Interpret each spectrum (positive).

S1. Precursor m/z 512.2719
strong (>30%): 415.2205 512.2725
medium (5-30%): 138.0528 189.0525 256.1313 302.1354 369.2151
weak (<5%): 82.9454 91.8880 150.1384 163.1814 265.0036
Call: C26H39N3NaO6+; most likely C26H39N3O6 as [M+Na]+. No structure assigned. Estimated probability 0.94. Eluted at 272 s.
Peaks: m/z 138.0528 C5H9NNaO2+; m/z 189.0525 C9H10NaO3+; m/z 256.1313 C14H19NNaO2+; m/z 369.2151 C20H30N2NaO3+; m/z 415.2205 C21H32N2NaO5+ loss of C5H7NO; m/z 512.2725 precursor

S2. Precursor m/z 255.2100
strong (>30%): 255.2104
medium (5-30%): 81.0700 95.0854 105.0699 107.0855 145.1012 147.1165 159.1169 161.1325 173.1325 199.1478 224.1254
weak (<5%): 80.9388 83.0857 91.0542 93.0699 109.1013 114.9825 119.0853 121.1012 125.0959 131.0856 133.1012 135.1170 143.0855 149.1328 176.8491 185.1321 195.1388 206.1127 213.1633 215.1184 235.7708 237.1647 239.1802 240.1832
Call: Ion formula C19H27+; adduct and structure open. Estimated probability 1.00. Eluted at 274 s.
Peaks: m/z 81.0700 C6H9+; m/z 91.0542 C7H7+; m/z 93.0699 C7H9+; m/z 95.0854 C7H11+; m/z 105.0699 C8H9+; m/z 107.0855 C8H11+; m/z 109.1013 C8H13+; m/z 119.0853 C9H11+; m/z 121.1012 C9H13+; m/z 131.0856 C10H11+; m/z 133.1012 C10H13+; m/z 135.1170 C10H15+; m/z 143.0855 C11H11+; m/z 145.1012 C11H13+; m/z 147.1165 C11H15+; m/z 159.1169 C12H15+ loss of C7H12; m/z 161.1325 C12H17+ loss of C7H10; m/z 173.1325 C13H17+ loss of C6H10; m/z 185.1321 C14H17+ loss of C5H10; m/z 199.1478 C15H19+ loss of C4H8; m/z 213.1633 C16H21+ loss of C3H6; m/z 239.1802 C18H23+ loss of CH4; m/z 255.2104 precursor

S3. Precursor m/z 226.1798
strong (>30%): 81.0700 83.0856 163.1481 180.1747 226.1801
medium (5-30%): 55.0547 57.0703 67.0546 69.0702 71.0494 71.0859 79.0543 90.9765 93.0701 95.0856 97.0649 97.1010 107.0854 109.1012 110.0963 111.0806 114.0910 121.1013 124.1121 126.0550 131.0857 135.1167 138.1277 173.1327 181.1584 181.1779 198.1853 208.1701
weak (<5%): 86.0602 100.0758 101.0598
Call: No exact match. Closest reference: FA 13:1;O2 ([M+H-H2O]+ 227.1642), shifted by -0.9840 (+HN -O). (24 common, 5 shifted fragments) Ion formula C13H24NO2+. Likely change: O replaced by NH (such as acid to amide). The link is tentative. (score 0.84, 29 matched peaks). Eluted at 260 s.
Peaks: m/z 55.0547 C4H7+; m/z 57.0703 C4H9+; m/z 67.0546 C5H7+; m/z 69.0702 C5H9+; m/z 71.0494 C4H7O+; m/z 71.0859 C5H11+; m/z 79.0543 C6H7+; m/z 81.0700 C6H9+; m/z 83.0856 C6H11+; m/z 93.0701 C7H9+; m/z 95.0856 C7H11+; m/z 97.0649 C6H9O+; m/z 97.1010 C7H13+; m/z 100.0758 C5H10NO+; m/z 101.0598 C5H9O2+; m/z 107.0854 C8H11+; m/z 109.1012 C8H13+; m/z 110.0963 C7H12N+; m/z 111.0806 C7H11O+; m/z 114.0910 C6H12NO+; m/z 121.1013 C9H13+; m/z 124.1121 C8H14N+; m/z 135.1167 C10H15+ loss of C3H9NO2; m/z 138.1277 C9H16N+ loss of C4H8O2; m/z 163.1481 C12H19+ loss of CH5NO2; m/z 180.1747 C12H22N+ loss of CH2O2; m/z 181.1584 C12H21O+ loss of CH3NO; m/z 226.1801 precursor

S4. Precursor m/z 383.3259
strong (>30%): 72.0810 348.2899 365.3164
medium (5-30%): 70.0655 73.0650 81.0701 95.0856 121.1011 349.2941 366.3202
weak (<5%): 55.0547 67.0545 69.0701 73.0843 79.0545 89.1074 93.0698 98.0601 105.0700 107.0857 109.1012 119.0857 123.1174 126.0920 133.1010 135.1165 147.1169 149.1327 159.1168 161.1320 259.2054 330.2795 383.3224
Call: C22H43N2O3+; most likely C22H42N2O3 as [M+H]+. No structure assigned. Estimated probability 0.98. Eluted at 276 s.
Peaks: m/z 67.0545 C5H7+; m/z 70.0655 C4H8N+; m/z 72.0810 C4H10N+; m/z 73.0650 C4H9O+; m/z 81.0701 C6H9+; m/z 95.0856 C7H11+; m/z 98.0601 C5H8NO+; m/z 109.1012 C8H13+; m/z 121.1011 C9H13+; m/z 348.2899 C22H38NO2+ loss of H2O + NH3; m/z 365.3164 C22H41N2O2+ loss of H2O; m/z 383.3224 precursor

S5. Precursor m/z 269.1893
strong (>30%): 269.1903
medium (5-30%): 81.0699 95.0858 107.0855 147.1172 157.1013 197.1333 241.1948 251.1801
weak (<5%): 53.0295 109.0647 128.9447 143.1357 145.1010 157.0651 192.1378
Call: Ion formula C19H25O+; adduct and structure open. Estimated probability 0.99. Eluted at 248 s.
Peaks: m/z 81.0699 C6H9+; m/z 95.0858 C7H11+; m/z 107.0855 C8H11+; m/z 109.0647 C7H9O+; m/z 145.1010 C11H13+; m/z 147.1172 C11H15+; m/z 157.0651 C11H9O+; m/z 157.1013 C12H13+; m/z 197.1333 C15H17+ loss of C4H8O; m/z 241.1948 C18H25+ loss of CO; m/z 251.1801 C19H23+ loss of H2O; m/z 269.1903 precursor

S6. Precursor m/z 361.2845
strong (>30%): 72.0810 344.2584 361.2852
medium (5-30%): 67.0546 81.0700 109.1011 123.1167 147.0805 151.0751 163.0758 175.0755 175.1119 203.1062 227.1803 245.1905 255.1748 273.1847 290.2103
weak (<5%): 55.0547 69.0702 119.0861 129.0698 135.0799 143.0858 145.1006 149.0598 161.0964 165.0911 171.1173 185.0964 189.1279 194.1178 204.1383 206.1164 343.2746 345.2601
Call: Ion formula C22H37N2O2+; adduct and structure open. Estimated probability 0.99. Eluted at 273 s.
Peaks: m/z 55.0547 C4H7+; m/z 67.0546 C5H7+; m/z 69.0702 C5H9+; m/z 72.0810 C4H10N+; m/z 81.0700 C6H9+; m/z 109.1011 C8H13+; m/z 119.0861 C9H11+; m/z 123.1167 C9H15+; m/z 129.0698 C10H9+; m/z 135.0799 C9H11O+; m/z 145.1006 C11H13+; m/z 147.0805 C10H11O+; m/z 149.0598 C9H9O2+; m/z 151.0751 C9H11O2+; m/z 161.0964 C11H13O+; m/z 163.0758 C10H11O2+; m/z 165.0911 C10H13O2+; m/z 171.1173 C13H15+; m/z 175.0755 C11H11O2+; m/z 175.1119 C12H15O+; m/z 185.0964 C13H13O+; m/z 189.1279 C13H17O+; m/z 194.1178 C11H16NO2+; m/z 203.1062 C13H15O2+; m/z 204.1383 C13H18NO+; m/z 227.1803 C17H23+; m/z 245.1905 C17H25O+; m/z 273.1847 C18H25O2+ loss of C4H12N2; m/z 290.2103 C18H28NO2+ loss of C4H9N; m/z 343.2746 C22H35N2O+ loss of H2O; m/z 344.2584 C22H34NO2+ loss of NH3; m/z 361.2852 precursor

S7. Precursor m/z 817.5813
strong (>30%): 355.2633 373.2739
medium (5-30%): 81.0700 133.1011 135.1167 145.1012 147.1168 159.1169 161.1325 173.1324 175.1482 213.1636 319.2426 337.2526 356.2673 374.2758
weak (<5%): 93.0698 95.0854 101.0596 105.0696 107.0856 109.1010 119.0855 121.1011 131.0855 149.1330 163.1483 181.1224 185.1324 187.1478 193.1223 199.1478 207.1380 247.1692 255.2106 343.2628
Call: Ion formula C48H81O10+; adduct and structure open. Estimated probability 1.00. Eluted at 271 s.
Chance of each structure for C24H40O5 [2M+H]+: Muricholic acid, CC(CCC(=O)O)C1CCC2C3C(O)C(O)C4CC(O)CCC4(C)C3CCC12C: 0.30; none of these: 0.70
Peaks: m/z 81.0700 C6H9+; m/z 107.0856 C8H11+; m/z 109.1010 C8H13+; m/z 121.1011 C9H13+; m/z 133.1011 C10H13+; m/z 135.1167 C10H15+; m/z 145.1012 C11H13+; m/z 147.1168 C11H15+; m/z 149.1330 C11H17+; m/z 159.1169 C12H15+; m/z 161.1325 C12H17+; m/z 173.1324 C13H17+; m/z 175.1482 C13H19+; m/z 199.1478 C15H19+; m/z 213.1636 C16H21+; m/z 319.2426 C24H31+; m/z 337.2526 C24H33O+; m/z 355.2633 C24H35O2+; m/z 373.2739 C24H37O3+

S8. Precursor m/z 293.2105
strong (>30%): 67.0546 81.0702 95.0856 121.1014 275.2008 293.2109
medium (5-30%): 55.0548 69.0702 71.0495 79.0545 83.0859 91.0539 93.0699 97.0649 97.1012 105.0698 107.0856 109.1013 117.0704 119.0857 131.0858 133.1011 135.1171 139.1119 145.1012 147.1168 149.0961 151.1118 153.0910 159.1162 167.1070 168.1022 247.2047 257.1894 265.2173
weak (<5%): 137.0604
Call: Ion formula C18H29O3+; adduct and structure open. Estimated probability 1.00. Eluted at 256 s.
Peaks: m/z 55.0548 C4H7+; m/z 67.0546 C5H7+; m/z 69.0702 C5H9+; m/z 71.0495 C4H7O+; m/z 79.0545 C6H7+; m/z 81.0702 C6H9+; m/z 83.0859 C6H11+; m/z 91.0539 C7H7+; m/z 93.0699 C7H9+; m/z 95.0856 C7H11+; m/z 97.0649 C6H9O+; m/z 97.1012 C7H13+; m/z 105.0698 C8H9+; m/z 107.0856 C8H11+; m/z 109.1013 C8H13+; m/z 117.0704 C9H9+; m/z 119.0857 C9H11+; m/z 121.1014 C9H13+; m/z 131.0858 C10H11+; m/z 133.1011 C10H13+; m/z 135.1171 C10H15+; m/z 137.0604 C8H9O2+; m/z 139.1119 C9H15O+; m/z 145.1012 C11H13+; m/z 147.1168 C11H15+; m/z 149.0961 C10H13O+; m/z 151.1118 C10H15O+; m/z 153.0910 C9H13O2+; m/z 159.1162 C12H15+; m/z 167.1070 C10H15O2+; m/z 247.2047 C17H27O+ loss of CH2O2; m/z 257.1894 C18H25O+ loss of 2 H2O; m/z 265.2173 C17H29O2+ loss of CO; m/z 275.2008 C18H27O2+ loss of H2O; m/z 293.2109 precursor

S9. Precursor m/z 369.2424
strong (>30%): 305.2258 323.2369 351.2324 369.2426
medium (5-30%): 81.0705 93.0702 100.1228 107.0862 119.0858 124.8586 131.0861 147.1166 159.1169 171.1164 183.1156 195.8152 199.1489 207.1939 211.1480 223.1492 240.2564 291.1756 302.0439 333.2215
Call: C24H33O3+; most likely C24H36O5 as [M+H-2H2O]+. No structure assigned. Estimated probability 0.77. Eluted at 262 s.
Peaks: m/z 81.0705 C6H9+; m/z 93.0702 C7H9+; m/z 107.0862 C8H11+; m/z 119.0858 C9H11+; m/z 131.0861 C10H11+; m/z 147.1166 C11H15+; m/z 159.1169 C12H15+; m/z 171.1164 C13H15+; m/z 199.1489 C15H19+; m/z 211.1480 C16H19+; m/z 291.1756 C21H23O+ loss of C3H10O2; m/z 305.2258 C23H29+ loss of CH2O2 + H2O; m/z 323.2369 C23H31O+ loss of CH2O2; m/z 333.2215 C24H29O+ loss of 2 H2O; m/z 351.2324 C24H31O2+ loss of H2O; m/z 369.2426 precursor

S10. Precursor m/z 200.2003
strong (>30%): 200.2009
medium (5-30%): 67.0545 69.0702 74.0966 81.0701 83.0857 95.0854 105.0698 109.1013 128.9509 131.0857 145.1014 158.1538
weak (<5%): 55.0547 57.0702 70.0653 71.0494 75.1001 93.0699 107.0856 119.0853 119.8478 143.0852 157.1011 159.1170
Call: Ion formula C12H26NO+; adduct and structure open. Estimated probability 0.98. Eluted at 274 s.
Chance of each structure for C12H22O [M+NH4]+: dodec-6-en-2-one, CCCCCC=CCCCC(C)=O: 0.11; none of these: 0.89
Peaks: m/z 55.0547 C4H7+; m/z 57.0702 C4H9+; m/z 67.0545 C5H7+; m/z 69.0702 C5H9+; m/z 70.0653 C4H8N+; m/z 71.0494 C4H7O+; m/z 74.0966 C4H12N+; m/z 81.0701 C6H9+; m/z 83.0857 C6H11+; m/z 93.0699 C7H9+; m/z 95.0854 C7H11+; m/z 107.0856 C8H11+ loss of C4H15NO; m/z 109.1013 C8H13+ loss of C4H13NO; m/z 158.1538 C9H20NO+ loss of C3H6; m/z 200.2009 precursor

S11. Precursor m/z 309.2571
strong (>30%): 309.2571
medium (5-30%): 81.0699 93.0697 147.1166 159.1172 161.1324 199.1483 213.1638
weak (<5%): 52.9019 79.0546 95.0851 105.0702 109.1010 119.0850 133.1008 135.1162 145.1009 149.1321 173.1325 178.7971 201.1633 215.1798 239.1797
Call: Ion formula C23H33+; adduct and structure open. This ion alone may not settle the call. Estimated probability 0.96. Eluted at 275 s.
Peaks: m/z 79.0546 C6H7+; m/z 81.0699 C6H9+; m/z 93.0697 C7H9+; m/z 95.0851 C7H11+; m/z 105.0702 C8H9+; m/z 109.1010 C8H13+; m/z 119.0850 C9H11+; m/z 133.1008 C10H13+; m/z 135.1162 C10H15+; m/z 145.1009 C11H13+; m/z 147.1166 C11H15+; m/z 149.1321 C11H17+; m/z 159.1172 C12H15+; m/z 161.1324 C12H17+; m/z 173.1325 C13H17+; m/z 199.1483 C15H19+; m/z 201.1633 C15H21+; m/z 213.1638 C16H21+ loss of C7H12; m/z 215.1798 C16H23+ loss of C7H10; m/z 239.1797 C18H23+ loss of C5H10; m/z 309.2571 precursor

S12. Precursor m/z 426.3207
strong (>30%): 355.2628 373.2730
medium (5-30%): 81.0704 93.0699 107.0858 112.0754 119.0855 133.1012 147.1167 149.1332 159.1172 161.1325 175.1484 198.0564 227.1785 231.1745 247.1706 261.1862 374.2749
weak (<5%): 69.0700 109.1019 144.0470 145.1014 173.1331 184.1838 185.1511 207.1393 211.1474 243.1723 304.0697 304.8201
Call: Ion formula C24H44NO5+; adduct and structure open. Estimated probability 1.00. Eluted at 263 s.
Peaks: m/z 81.0704 C6H9+; m/z 93.0699 C7H9+; m/z 107.0858 C8H11+; m/z 109.1019 C8H13+; m/z 119.0855 C9H11+; m/z 133.1012 C10H13+; m/z 145.1014 C11H13+; m/z 147.1167 C11H15+; m/z 149.1332 C11H17+; m/z 159.1172 C12H15+; m/z 161.1325 C12H17+; m/z 173.1331 C13H17+; m/z 175.1484 C13H19+; m/z 211.1474 C16H19+; m/z 227.1785 C17H23+; m/z 231.1745 C16H23O+; m/z 355.2628 C24H35O2+ loss of H9NO3; m/z 373.2730 C24H37O3+ loss of 2 H2O + NH3

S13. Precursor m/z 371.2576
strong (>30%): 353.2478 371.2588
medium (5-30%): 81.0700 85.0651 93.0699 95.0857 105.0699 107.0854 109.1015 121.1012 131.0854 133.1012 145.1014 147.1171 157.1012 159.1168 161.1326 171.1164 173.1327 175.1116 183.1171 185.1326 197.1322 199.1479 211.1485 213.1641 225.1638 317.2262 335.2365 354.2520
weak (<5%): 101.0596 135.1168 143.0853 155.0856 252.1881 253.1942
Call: Ion formula C24H35O3+; adduct and structure open. Estimated probability 1.00. Eluted at 255 s.
Peaks: m/z 81.0700 C6H9+; m/z 85.0651 C5H9O+; m/z 93.0699 C7H9+; m/z 95.0857 C7H11+; m/z 101.0596 C5H9O2+; m/z 105.0699 C8H9+; m/z 107.0854 C8H11+; m/z 109.1015 C8H13+; m/z 121.1012 C9H13+; m/z 131.0854 C10H11+; m/z 133.1012 C10H13+; m/z 135.1168 C10H15+; m/z 143.0853 C11H11+; m/z 145.1014 C11H13+; m/z 147.1171 C11H15+; m/z 155.0856 C12H11+; m/z 157.1012 C12H13+; m/z 159.1168 C12H15+; m/z 161.1326 C12H17+; m/z 171.1164 C13H15+; m/z 173.1327 C13H17+; m/z 175.1116 C12H15O+; m/z 183.1171 C14H15+; m/z 185.1326 C14H17+; m/z 197.1322 C15H17+; m/z 199.1479 C15H19+; m/z 211.1485 C16H19+; m/z 213.1641 C16H21+; m/z 225.1638 C17H21+; m/z 253.1942 C19H25+; m/z 317.2262 C24H29+ loss of 3 H2O; m/z 335.2365 C24H31O+ loss of 2 H2O; m/z 353.2478 C24H33O2+ loss of H2O; m/z 371.2588 precursor

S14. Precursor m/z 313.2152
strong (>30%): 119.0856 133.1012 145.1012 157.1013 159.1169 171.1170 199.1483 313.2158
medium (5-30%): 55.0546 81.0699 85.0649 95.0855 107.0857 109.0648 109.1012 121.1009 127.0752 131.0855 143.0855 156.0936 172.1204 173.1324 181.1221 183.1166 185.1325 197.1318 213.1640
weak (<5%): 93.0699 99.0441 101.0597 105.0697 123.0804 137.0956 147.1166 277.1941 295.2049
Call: Ion formula probably C21H29O2+. Estimated probability 0.81. Eluted at 269 s.
Peaks: m/z 55.0546 C4H7+; m/z 81.0699 C6H9+; m/z 85.0649 C5H9O+; m/z 93.0699 C7H9+; m/z 95.0855 C7H11+; m/z 107.0857 C8H11+; m/z 109.0648 C7H9O+; m/z 109.1012 C8H13+; m/z 119.0856 C9H11+; m/z 121.1009 C9H13+; m/z 127.0752 C7H11O2+; m/z 131.0855 C10H11+; m/z 133.1012 C10H13+; m/z 143.0855 C11H11+; m/z 145.1012 C11H13+; m/z 157.1013 C12H13+; m/z 159.1169 C12H15+; m/z 171.1170 C13H15+; m/z 173.1324 C13H17+; m/z 181.1221 C11H17O2+; m/z 183.1166 C14H15+; m/z 185.1325 C14H17+; m/z 197.1318 C15H17+; m/z 199.1483 C15H19+; m/z 213.1640 C16H21+; m/z 277.1941 C21H25+ loss of 2 H2O; m/z 295.2049 C21H27O+ loss of H2O; m/z 313.2158 precursor

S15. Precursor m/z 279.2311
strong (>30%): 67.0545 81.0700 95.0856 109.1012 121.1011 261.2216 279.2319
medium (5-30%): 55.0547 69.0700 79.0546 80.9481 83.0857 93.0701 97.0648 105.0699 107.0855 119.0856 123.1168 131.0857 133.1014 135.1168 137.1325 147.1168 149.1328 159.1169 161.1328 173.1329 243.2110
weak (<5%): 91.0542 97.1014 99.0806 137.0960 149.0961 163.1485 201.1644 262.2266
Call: Ion formula C18H31O2+; adduct and structure open. Estimated probability 1.00. Eluted at 261 s.
Peaks: m/z 55.0547 C4H7+; m/z 67.0545 C5H7+; m/z 69.0700 C5H9+; m/z 79.0546 C6H7+; m/z 81.0700 C6H9+; m/z 83.0857 C6H11+; m/z 91.0542 C7H7+; m/z 93.0701 C7H9+; m/z 95.0856 C7H11+; m/z 97.0648 C6H9O+; m/z 97.1014 C7H13+; m/z 105.0699 C8H9+; m/z 107.0855 C8H11+; m/z 109.1012 C8H13+; m/z 119.0856 C9H11+; m/z 121.1011 C9H13+; m/z 123.1168 C9H15+; m/z 131.0857 C10H11+; m/z 133.1014 C10H13+; m/z 135.1168 C10H15+; m/z 137.1325 C10H17+; m/z 147.1168 C11H15+; m/z 149.1328 C11H17+; m/z 161.1328 C12H17+; m/z 163.1485 C12H19+; m/z 243.2110 C18H27+ loss of 2 H2O; m/z 261.2216 C18H29O+ loss of H2O; m/z 279.2319 precursor

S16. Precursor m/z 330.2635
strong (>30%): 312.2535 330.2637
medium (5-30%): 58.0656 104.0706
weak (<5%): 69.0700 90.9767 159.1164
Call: Ion formula C18H36NO4+; adduct and structure open. Class: Carboxylic acids and derivatives. Estimated probability 1.00. Eluted at 252 s.
Chance of each structure for C18H35NO4 [M+H]+: C[N+](C)(CCCCCCCCCCCCCC(=O)O)CC(=O)[O-] (in silico): 0.12; none of these: 0.88
Peaks: m/z 58.0656 C3H8N+; m/z 69.0700 C5H9+; m/z 104.0706 C4H10NO2+; m/z 159.1164 C12H15+; m/z 312.2535 C18H34NO3+ loss of H2O; m/z 330.2637 precursor

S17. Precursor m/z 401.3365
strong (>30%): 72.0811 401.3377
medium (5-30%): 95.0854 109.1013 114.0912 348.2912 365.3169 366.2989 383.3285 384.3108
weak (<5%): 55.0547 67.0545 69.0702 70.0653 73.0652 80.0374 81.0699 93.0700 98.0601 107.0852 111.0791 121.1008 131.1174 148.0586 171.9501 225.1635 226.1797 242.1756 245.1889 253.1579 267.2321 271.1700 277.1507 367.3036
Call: C22H45N2O4+; most likely C22H44N2O4 as [M+H]+. No structure assigned. Estimated probability 0.95. Eluted at 251 s.
Peaks: m/z 55.0547 C4H7+; m/z 67.0545 C5H7+; m/z 69.0702 C5H9+; m/z 70.0653 C4H8N+; m/z 72.0811 C4H10N+; m/z 73.0652 C4H9O+; m/z 93.0700 C7H9+; m/z 95.0854 C7H11+; m/z 98.0601 C5H8NO+; m/z 107.0852 C8H11+; m/z 109.1013 C8H13+; m/z 114.0912 C6H12NO+; m/z 131.1174 C6H15N2O+; m/z 226.1797 C13H24NO2+; m/z 242.1756 C13H24NO3+; m/z 267.2321 C17H31O2+; m/z 348.2912 C22H38NO2+ loss of 2 H2O + NH3; m/z 365.3169 C22H41N2O2+ loss of 2 H2O; m/z 366.2989 C22H40NO3+ loss of H2O + NH3; m/z 383.3285 C22H43N2O3+ loss of H2O; m/z 384.3108 C22H42NO4+ loss of NH3; m/z 401.3377 precursor

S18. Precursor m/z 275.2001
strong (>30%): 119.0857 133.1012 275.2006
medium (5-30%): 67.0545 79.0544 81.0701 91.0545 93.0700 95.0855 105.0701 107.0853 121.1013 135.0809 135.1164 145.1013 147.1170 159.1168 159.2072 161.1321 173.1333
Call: Ion formula C18H27O2+; adduct and structure open. Estimated probability 1.00. Eluted at 256 s.
Peaks: m/z 67.0545 C5H7+; m/z 79.0544 C6H7+; m/z 81.0701 C6H9+; m/z 91.0545 C7H7+; m/z 93.0700 C7H9+; m/z 95.0855 C7H11+; m/z 105.0701 C8H9+; m/z 107.0853 C8H11+; m/z 119.0857 C9H11+; m/z 121.1013 C9H13+; m/z 133.1012 C10H13+; m/z 135.0809 C9H11O+; m/z 135.1164 C10H15+; m/z 145.1013 C11H13+; m/z 147.1170 C11H15+; m/z 159.1168 C12H15+; m/z 161.1321 C12H17+; m/z 173.1333 C13H17+; m/z 275.2006 precursor

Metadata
Sample origin: Rattus norvegicus
Mass spectrometer: Q Exactive
Preparation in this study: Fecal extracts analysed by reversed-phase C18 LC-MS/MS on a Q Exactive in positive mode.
Run details: material: feces; treatment: prebiotic diet
Title: ONR Primary - Rat - fecal
